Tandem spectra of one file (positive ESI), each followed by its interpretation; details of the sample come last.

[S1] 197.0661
169.0711 999 C6H9N4O2+ loss of CO
57.0456 532 C2H5N2+ loss of C5H4N2O3
197.0667 403 C7H9N4O3+ precursor
112.0510 318 C4H6N3O+ loss of C3H3NO2
142.0612 251 C5H8N3O2+ loss of C2HNO
140.0450 97 C5H6N3O2+ loss of C2H3NO
84.0549 70
94.0275 64
94.0371 51
151.0494 50
182.0402 49
83.0254 45
152.0452 45 C6H6N3O2+ loss of CH3NO
110.0703 45
87.0432 40
Best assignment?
Tentative: 1,3-dimethyluric acid (C7H8N4O3, [M+H]+), Cn1c(=O)c2[nH]c(=O)[nH]c2n(C)c1=O, or a close isomer.

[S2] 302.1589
85.0290 999 C4H5O2+
113.0600 616 C6H9O2+ loss of C8H15NO4
170.0600 530 C11H8NO+ loss of C3H16O5
197.0798 434 C10H13O4+ loss of C4H11NO2
302.1582 291 C14H24NO6+ precursor
60.0818 218 C3H10N+
225.0726 147
71.0499 140 C4H7O+
130.0637 119 C9H8N+ loss of C5H16O6
144.1008 115 C7H14NO2+ loss of C7H10O4
123.0448 100 C7H7O2+ loss of C7H17NO4
187.0874 94
144.0809 68 C10H10N+ loss of C4H14O6
127.0407 64
141.0545 58 C7H9O3+ loss of C7H15NO3
112.0997 56
87.0550 51
57.0330 46 C3H5O+
99.0433 43 C5H7O2+
199.0122 41
Identity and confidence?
acylcarnitine; CAR 7:2;O2; C14H23NO6; [M+H]+.

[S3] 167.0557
124.0504 999 C5H6N3O+ loss of HNCO
150.0288 180 C6H4N3O2+ loss of NH3
121.0841 177
167.0560 177 C6H7N4O2+ precursor
42.0347 109 C2H4N+ loss of C4H3N3O2
95.0609 95 C5H7N2+ loss of CN2O2
110.0714 70
55.0300 66 C2H3N2+ loss of C4H4N2O2
122.0710 66
69.0450 64 C3H5N2+ loss of C3H2N2O2
96.0569 54
104.0572 44
Best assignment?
Ion C6H7N4O2+, likely [M+H]+ of C6H6N4O2; structure open. Likely class: Imidazopyrimidines. Estimated probability 0.96.
Candidates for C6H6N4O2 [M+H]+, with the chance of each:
  9-Methylxanthine, Cn1cnc2c(=O)[nH]c(=O)[nH]c21 6%
  7-methylxanthine, Cn1cnc2nc(O)nc(O)c21 5%
  5-amino-3-methylimidazo[4,5-d][1,3]oxazin-7-one, Cn1cnc2c(=O)oc(N)nc21 4%
  none of these 85%

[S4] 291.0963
160.0749 999 C10H10NO+ loss of C4H5NO4
199.0856 645 C12H11N2O+ loss of C2H4O4
245.0925 599 C13H13N2O3+ loss of CH2O2
158.0576 333
114.0546 268 C5H8NO2+ loss of C9H7NO3
159.0272 233
146.0501 201
159.0620 151
201.0994 138
132.0817 135 C9H10N+ loss of C5H5NO5
130.0635 102
129.1101 98
70.0648 94 C4H8N+
157.0748 91 C10H9N2+ loss of C4H6O5
162.0475 91
42.0340 90 C2H4N+
130.0475 86
129.1000 82
132.0442 81 C8H6NO+ loss of C6H9NO4
86.0319 79
82.9788 70
193.0354 64
Identity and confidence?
Ion C14H15N2O5+, likely [M+H]+ of C14H14N2O5; structure open. Estimated probability 0.91.

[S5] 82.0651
55.0545 999 C4H7+ loss of HCN
67.0424 181
54.0361 131
53.0401 131
41.0392 101 C3H5+ loss of C2H3N
What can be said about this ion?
Composition C5H8N+; not identified further. Estimated probability 1.00.
Candidates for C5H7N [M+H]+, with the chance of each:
  3-isocyanobut-1-ene, [C-]#[N+]C(C)C=C 6%
  pent-2-enenitrile, CCC=CC#N 4%
  2-cyclopropylacetonitrile, N#CCC1CC1 4%
  none of these 86%

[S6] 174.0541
132.0439 999 C8H6NO+ loss of C2H2O
146.0597 730 C9H8NO+ loss of CO
118.0648 726 C8H8N+ loss of C2O2
128.0495 406 C9H6N+ loss of CH2O2
120.0440 366 C7H6NO+ loss of C3H2O
174.0540 185 C10H8NO2+ precursor
91.0547 164 C7H7+ loss of C3HNO2
92.0491 143 C6H6N+ loss of C4H2O2
104.0503 99 C7H6N+ loss of C3H2O2
77.0386 54 C6H5+ loss of C4H3NO2
69.0696 53
129.0998 51
156.0145 48
117.0569 47
58.0661 44
Which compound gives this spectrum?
Composition C10H8NO2+; not identified further. Estimated probability 1.00.

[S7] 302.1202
182.0779 999 C7H13NNaO3+ loss of C4H8O4
302.1202 975 C11H21NNaO7+ precursor
143.0315 913 C4H8NaO4+ loss of C7H13NO3
140.0681 255 C5H11NNaO2+ loss of C6H10O5
201.0599 222
222.1102 199 C10H17NNaO3+ loss of CH4O4
266.1010 192
204.0985 142
202.0671 112 C6H13NNaO5+ loss of C5H8O2
240.1213 109 C10H19NNaO4+ loss of CH2O3
258.1311 101 C10H21NNaO5+ loss of CO2
284.1101 79 C11H19NNaO6+ loss of H2O
168.0625 76 C6H11NNaO3+ loss of C5H10O4
173.0412 67 C5H10NaO5+ loss of C6H11NO2
113.0212 61 C3H6NaO3+ loss of C8H15NO4
167.0296 53
126.0908 43 C7H12NO+ loss of C4H9NaO6
83.0112 43 C2H4NaO2+
Annotation?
Ion C11H21NNaO7+, likely [M+Na]+ of C11H21NO7; structure open. Estimated probability 0.97.
Candidates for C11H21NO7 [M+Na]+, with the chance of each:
  CC(C)C(NC(C=O)C(O)C(O)C(O)CO)C(=O)O 13%
  N-(1-deoxy-fructopyranos-1-yl)-valine betaine, CC(C)C(NCC1(O)OCC(O)C(O)C1O)C(=O)O 5%
  none of these 82%

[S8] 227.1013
84.0447 999 C4H6NO+ loss of C6H9NO3
70.0657 672 C4H8N+ loss of C6H7NO4
116.0707 509 C5H10NO2+ loss of C5H5NO2
41.0388 86 C3H5+ loss of C7H10N2O4
121.0840 72
143.0782 61
130.9803 59
77.0386 58 C6H5+ loss of C4H10N2O4
181.0947 57
163.0957 56
114.0662 54
114.9709 54
163.0025 53
64.9538 52
58.0645 51 C3H8N+ loss of C7H7NO4
44.0499 50 C2H6N+ loss of C8H9NO4
55.0557 47
117.0705 46 C9H9+ loss of CH6N2O4
86.0948 43
162.1203 42
Annotation?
Composition C10H15N2O4+; not identified further. Likely class: Carboxylic acids and derivatives. Estimated probability 1.00.

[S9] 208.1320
107.0498 999 C7H7O+ loss of C5H11NO
103.0547 879 C8H7+ loss of C4H11NO2
208.1326 596 C12H18NO2+ precursor
60.0814 547 C3H10N+ loss of C9H8O2
131.0493 375 C9H7O+ loss of C3H11NO
58.0662 264 C3H8N+ loss of C9H10O2
59.0744 227
79.0545 193 C6H7+ loss of C6H11NO2
190.9722 137
175.9786 127
138.0485 110
89.0207 109
147.9835 107
162.9800 107
138.9613 96
149.0591 91 C9H9O2+ loss of C3H9N
55.9348 89
44.0226 85
134.9906 81
60.9906 70
153.0959 66
163.0976 61
Identity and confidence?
Composition C12H18NO2+; not identified further. Estimated probability 0.99.

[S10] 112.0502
95.0242 999 C4H3N2O+ loss of NH3
112.0514 434 C4H6N3O+ precursor
81.9369 263
94.0405 260 C4H4N3+ loss of H2O
55.9346 155
69.0453 131 C3H5N2+ loss of HNCO
70.9427 116
58.9948 102
42.0353 88
68.0131 80 C3H2NO+ loss of CH4N2
70.9793 77
71.0245 75 C2H3N2O+ loss of C2H3N
66.9857 72
56.0505 71 C3H6N+ loss of CN2O
40.0188 69 C2H2N+ loss of C2H4N2O
44.0498 67 C2H6N+ loss of C2N2O
55.0541 64
51.0237 58
67.0543 58
67.0297 57 C3H3N2+ loss of CH3NO
71.9301 56
53.0388 55
What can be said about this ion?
Ion C4H6N3O+, likely [M+H]+ of C4H5N3O; structure open. Estimated probability 1.00.
Candidates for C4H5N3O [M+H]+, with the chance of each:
  Cytosine, N=c1ccnc(O)[nH]1 22%
  none of these 78%

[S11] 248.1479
230.1370 999 C11H20NO4+ loss of H2O
86.0968 779 C5H12N+ loss of C6H10O5
98.0967 586 C6H12N+ loss of C5H10O5
55.0182 214 C3H3O+ loss of C8H19NO4
69.0332 203 C4H5O+ loss of C7H17NO4
42.0338 115 C2H4N+
100.0217 110
203.0475 103
45.0344 102 C2H5O+
85.0285 97 C4H5O2+ loss of C7H17NO3
170.1187 91
84.0432 82 C4H6NO+ loss of C7H16O4
84.0792 82
69.0697 79 C5H9+ loss of C6H13NO5
44.0499 70 C2H6N+
73.0840 66
127.0375 64 C6H7O3+ loss of C5H15NO2
111.0419 61
116.0146 60
115.0599 59
73.0287 56 C3H5O2+ loss of C8H17NO3
80.0484 53 C5H6N+ loss of C6H16O5
Annotation?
Ion C11H22NO5+, likely [M+H]+ of C11H21NO5; structure open. Estimated probability 0.92.
Candidates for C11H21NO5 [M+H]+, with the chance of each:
  OCC1OC(O)(CN2CCCCC2)C(O)C1O 12%
  2-(hydroxymethyl)-6-piperidin-1-yloxane-3,4,5-triol, OCC1OC(N2CCCCC2)C(O)C(O)C1O 5%
  none of these 83%

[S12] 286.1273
85.0283 999 C4H5O2+
209.0441 515 C10H9O5+ loss of C3H11NO
125.0232 431 C6H5O3+ loss of C7H15NO3
286.1269 140
60.0802 101 C3H10N+
144.1011 92 C7H14NO2+ loss of C6H6O4
112.0931 42
155.1169 41
What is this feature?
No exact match. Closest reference: CAR 6:1;O2 ([M+H]+ 290.1598), shifted by -4.0313 (-H4). So [M+H]+ of C13H19NO6. The formula is firmer than the structure.

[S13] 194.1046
194.1039 999 C8H12N5O+ precursor
124.0507 640 C5H6N3O+ loss of C3H6N2
149.0457 248 C6H5N4O+ loss of C2H7N
107.0482 76
96.0551 75 C4H6N3+ loss of C4H6N2O
151.0966 64 C7H11N4+ loss of HNCO
153.0754 56
135.0435 51
58.0659 47 C3H8N+ loss of C5H4N4O
55.0300 41 C2H3N2+ loss of C6H9N3O
95.0870 40
67.0560 38
74.9300 35
166.0856 35
150.0527 29
148.0753 29
176.0920 29 C8H10N5+ loss of H2O
81.0440 28 C4H5N2+ loss of C4H7N3O
134.0596 28
Identity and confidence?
Ion C8H12N5O+, likely [M+H]+ of C8H11N5O; structure open. Likely class: Imidazopyrimidines. Estimated probability 0.95.
Candidates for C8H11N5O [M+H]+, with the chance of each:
  2-(dimethylamino)-3-methyl-7H-purin-6-one, CN(C)c1nc(=O)c2[nH]cnc2n1C 18%
  CN(C)c1nc(O)c2c(ncn2C)n1 17%
  2-(dimethylamino)-9-methyl-1H-purin-6-one, CN(C)c1nc2c(ncn2C)c(=O)[nH]1 7%
  2-(dimethylamino)-8-methyl-1,7-dihydropurin-6-one, Cc1nc2nc(N(C)C)[nH]c(=O)c2[nH]1 5%
  none of these 53%

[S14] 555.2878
555.2875 999 C23H39N8O8+ precursor
296.1328 918
225.0973 714
409.2180 470
147.0760 308 C5H11N2O3+
381.2208 143
297.1348 126
110.0718 96 C5H8N3+
350.1809 94
331.1923 67
468.2491 49
226.0992 43
197.1009 40 C7H17O6+
278.1222 39
167.0912 38
Which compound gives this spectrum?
Ion C23H39N8O8+, likely [M+H]+ of C23H38N8O8; structure open. Likely class: Polypeptides. Estimated probability 0.98.
Candidates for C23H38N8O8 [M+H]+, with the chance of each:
  CCC(C)C(NC(=O)C(C)NC(=O)C(Cc1cnc[nH]1)NC(=O)C(N)CO)C(=O)NC(CCC(N)=O)C(=O)O (in silico) 17%
  CC(C)CC(NC(=O)C(C)NC(=O)C(Cc1cnc[nH]1)NC(=O)C(N)CO)C(=O)NC(CCC(N)=O)C(=O)O (in silico) 3%
  none of these 80%

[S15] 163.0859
120.0443 999 C7H6NO+ loss of C2H5N
92.0494 385 C6H6N+ loss of C3H5NO
44.0498 107 C2H6N+ loss of C7H5NO
65.0392 82 C5H5+ loss of C4H6N2O
43.0183 42 C2H3O+ loss of C7H8N2
Annotation?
Ion C9H11N2O+, likely [M+H]+ of C9H10N2O; structure open. Estimated probability 0.90.

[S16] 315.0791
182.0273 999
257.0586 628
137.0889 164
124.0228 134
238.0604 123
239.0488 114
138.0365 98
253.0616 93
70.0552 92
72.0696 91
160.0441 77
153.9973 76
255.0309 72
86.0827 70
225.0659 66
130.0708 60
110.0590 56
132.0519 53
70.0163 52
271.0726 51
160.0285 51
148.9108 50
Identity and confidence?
Not annotated.

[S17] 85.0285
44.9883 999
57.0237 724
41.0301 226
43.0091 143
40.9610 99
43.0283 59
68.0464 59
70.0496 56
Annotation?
Unknown.

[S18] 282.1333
120.0812 999 C8H10N+ loss of C6H10O5
264.1216 850 C14H18NO4+ loss of H2O
132.0806 727 C9H10N+ loss of C5H10O5
144.0809 362 C10H10N+ loss of C4H10O5
105.0703 230 C8H9+ loss of C6H11NO5
57.0342 134 C3H5O+
91.0543 106 C7H7+ loss of C7H13NO5
158.0970 92 C11H12N+ loss of C3H8O5
85.0286 86 C4H5O2+ loss of C10H15NO3
84.0810 83 C5H10N+ loss of C9H10O5
55.0192 82
115.0880 79
129.0697 73 C10H9+ loss of C4H11NO5
156.0790 71
73.0293 67 C3H5O2+
134.0952 55 C9H12N+ loss of C5H8O5
161.0593 52 C10H9O2+ loss of C4H11NO3
97.0278 51 C5H5O2+ loss of C9H15NO3
109.0998 45 C8H13+ loss of C6H7NO5
100.9311 44
110.0592 43 C6H8NO+ loss of C8H12O4
What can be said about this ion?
Composition C14H20NO5+; not identified further. Estimated probability 0.98.
Candidates, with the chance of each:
  OCC1OC(O)(CNCC(O)c2ccccc2)C(O)C1O as [M+H-H2O]+ (in silico) 10%
  OCC1OC(N2CCc3ccccc32)C(O)C(O)C1O as [M+H]+ 9%
  2-(4-ethenylanilino)-6-(hydroxymethyl)oxane-3,4,5-triol, C=Cc1ccc(NC2OC(CO)C(O)C(O)C2O)cc1 as [M+H]+ 7%
  OCC1OC(NCC(O)c2ccccc2)C(O)C(O)C1O as [M+H-H2O]+ (in silico) 3%
  none of these 71%

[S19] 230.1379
98.0965 999 C6H12N+ loss of C5H8O4
230.1382 928 C11H20NO4+ precursor
44.0503 536 C2H6N+ loss of C9H14O4
86.0962 514 C5H12N+ loss of C6H8O4
128.1059 429 C7H14NO+ loss of C4H6O3
55.0182 254 C3H3O+ loss of C8H17NO3
42.0344 249 C2H4N+ loss of C9H16O4
45.0342 210 C2H5O+ loss of C9H15NO3
57.0345 209 C3H5O+ loss of C8H15NO3
69.0698 206 C5H9+ loss of C6H11NO4
85.0276 203 C4H5O2+ loss of C7H15NO2
96.0439 180 C5H6NO+ loss of C6H14O3
170.1154 160
184.1004 158
71.0132 137 C3H3O2+ loss of C8H17NO2
212.1260 137 C11H18NO3+ loss of H2O
81.0343 127 C5H5O+ loss of C6H15NO3
69.0331 122 C4H5O+ loss of C7H15NO3
142.0880 106
43.0177 103 C2H3O+ loss of C9H17NO3
97.0293 102 C5H5O2+ loss of C6H15NO2
96.0823 102
Which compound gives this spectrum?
Composition C11H20NO4+; not identified further. Estimated probability 0.99.

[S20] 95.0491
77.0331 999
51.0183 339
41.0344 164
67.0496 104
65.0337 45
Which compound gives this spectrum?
No annotation.

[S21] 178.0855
132.0809 999 C9H10N+ loss of CH2O2
130.0655 309 C9H8N+ loss of CH4O2
105.0700 250 C8H9+ loss of C2H3NO2
117.0574 182 C8H7N+•
120.0802 105 C8H10N+ loss of C2H2O2
91.0547 73 C7H7+ loss of C3H5NO2
107.0512 71
119.0492 56 C8H7O+ loss of C2H5NO
115.0546 55 C9H7+ loss of CH5NO2
150.0885 42
56.0490 41 C3H6N+ loss of C7H6O2
Identity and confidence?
Composition C10H12NO2+; not identified further. Estimated probability 1.00.
Candidates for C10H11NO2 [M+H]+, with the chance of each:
  1,2,3,4-Tetrahydroisoquinoline-3-carboxylic acid, O=C(O)C1Cc2ccccc2CN1 19%
  none of these 81%

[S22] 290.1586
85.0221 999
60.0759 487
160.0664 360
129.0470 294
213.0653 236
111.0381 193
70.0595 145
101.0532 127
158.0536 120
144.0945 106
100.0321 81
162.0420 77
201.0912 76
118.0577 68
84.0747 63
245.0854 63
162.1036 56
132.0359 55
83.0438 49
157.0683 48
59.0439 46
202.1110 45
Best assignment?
Unassigned.

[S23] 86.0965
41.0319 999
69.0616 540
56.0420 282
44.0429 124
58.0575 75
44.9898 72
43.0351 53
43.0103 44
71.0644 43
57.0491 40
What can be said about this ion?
Unknown.

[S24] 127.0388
53.0395 999 C4H5+ loss of C2H2O3
127.0392 969 C6H7O3+ precursor
81.0336 268 C5H5O+ loss of CH2O2
56.0505 155
43.0558 135
57.9352 118
41.0387 92 C3H5+ loss of C3H2O3
43.0187 66 C2H3O+ loss of C4H4O2
109.0286 64 C6H5O2+ loss of H2O
82.0655 60
42.0349 51
70.0662 50
71.0490 42 C4H7O+ loss of C2O2
What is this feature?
Composition C6H7O3+; not identified further. Estimated probability 1.00.

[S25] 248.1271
184.1123 999 C13H14N+ loss of CH2O2 + H2O
230.1170 559 C14H16NO2+ loss of H2O
188.1068 183 C12H14NO+ loss of C2H4O2
70.0656 126 C4H8N+ loss of C10H10O3
248.1286 125 C14H18NO3+ precursor
161.0605 109 C10H9O2+ loss of C4H9NO
186.1239 91
87.1025 84
74.0243 79 C2H4NO2+ loss of C12H14O
212.1082 74 C14H14NO+ loss of 2 H2O
67.0547 71 C5H7+ loss of C9H11NO3
140.9976 68
47.0334 62
178.9957 59
202.9738 58
170.0951 57 C12H12N+ loss of C2H6O3
125.0614 53
130.0649 51 C9H8N+ loss of C5H10O3
86.0964 50 C5H12N+ loss of C9H6O3
144.0777 46
115.0548 45 C9H7+ loss of C5H11NO3
71.0493 45 C4H7O+ loss of C10H11NO2
Best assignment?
Ion formula probably C14H18NO3+. Estimated probability 0.88.

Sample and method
Sample origin: Homo sapiens
MS platform: 6545 Q-TOF LC/MS
Study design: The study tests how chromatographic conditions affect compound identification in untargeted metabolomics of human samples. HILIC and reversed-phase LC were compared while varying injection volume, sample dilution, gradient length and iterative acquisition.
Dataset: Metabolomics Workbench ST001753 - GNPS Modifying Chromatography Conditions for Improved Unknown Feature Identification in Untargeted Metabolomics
